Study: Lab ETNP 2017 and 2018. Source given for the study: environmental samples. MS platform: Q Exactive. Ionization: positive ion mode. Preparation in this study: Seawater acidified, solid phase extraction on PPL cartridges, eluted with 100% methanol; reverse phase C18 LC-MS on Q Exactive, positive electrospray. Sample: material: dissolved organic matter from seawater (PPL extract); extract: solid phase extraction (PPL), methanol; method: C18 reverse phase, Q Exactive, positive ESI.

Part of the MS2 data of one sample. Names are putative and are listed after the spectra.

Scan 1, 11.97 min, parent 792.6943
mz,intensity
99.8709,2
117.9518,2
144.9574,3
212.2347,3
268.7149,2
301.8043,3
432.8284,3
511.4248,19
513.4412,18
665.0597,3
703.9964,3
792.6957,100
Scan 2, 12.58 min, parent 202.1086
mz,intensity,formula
79.0293,10,C4H3N2+
93.0447,9,C5H5N2+
120.0556,24,C6H6N3+
121.0636,6,
134.0712,6,C7H8N3+
161.0822,100,C8H9N4+
162.0900,3,
175.0979,4,
179.0926,15,
202.1087,30,precursor
Scan 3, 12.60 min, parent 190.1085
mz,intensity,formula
80.0496,10,C5H6N+
85.0398,9,
107.0604,7,C6H7N2+
108.0553,12,C5H6N3+
122.0711,7,C6H8N3+
124.0870,10,C6H10N3+
148.0740,5,
148.0866,9,C8H10N3+
149.0231,5,
149.0820,100,C7H9N4+
150.0903,6,
163.0975,5,C8H11N4+
173.0822,8,C9H9N4+
190.1091,29,precursor
Scan 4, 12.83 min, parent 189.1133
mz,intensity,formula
107.0605,88,C6H7N2+
121.0760,4,
148.0870,100,C8H10N3+
149.0950,4,
172.0869,6,C10H10N3+
189.1136,75,precursor
Scan 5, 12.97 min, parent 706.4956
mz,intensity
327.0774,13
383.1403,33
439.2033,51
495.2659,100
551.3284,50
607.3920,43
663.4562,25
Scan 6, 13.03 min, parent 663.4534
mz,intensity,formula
327.0779,25,
383.1409,40,C22H24O4P+
439.2035,58,C26H32O4P+
495.2663,100,C30H40O4P+
551.3286,44,C34H48O4P+
607.3920,29,C38H56O4P+
663.4568,5,precursor

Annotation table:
1 (792.6943): No confident match or formula.
2 (202.1086): Ion formula C10H12N5+; adduct and structure open. Estimated probability 0.99.
3 (190.1085): Ion formula C9H12N5+; adduct and structure open.
4 (189.1133): Ion formula C10H13N4+; adduct and structure open.
5 (706.4956): Not annotated.
6 (663.4534): Level 2: Tris(2,4-di-tert-butylphenyl)phosphate | C42H63O4P | [M+H]+ | CC(C)(C)c1ccc(OP(=O)(Oc2ccc(C(C)(C)C)cc2C(C)(C)C)Oc2ccc(C(C)(C)C)cc2C(C)(C)C)c(C(C)(C)C)c1. Compound class: Organic phosphoric acids and derivatives. Co-elutes with 5, which gives this ion as a fragment: possibly formed in the source.
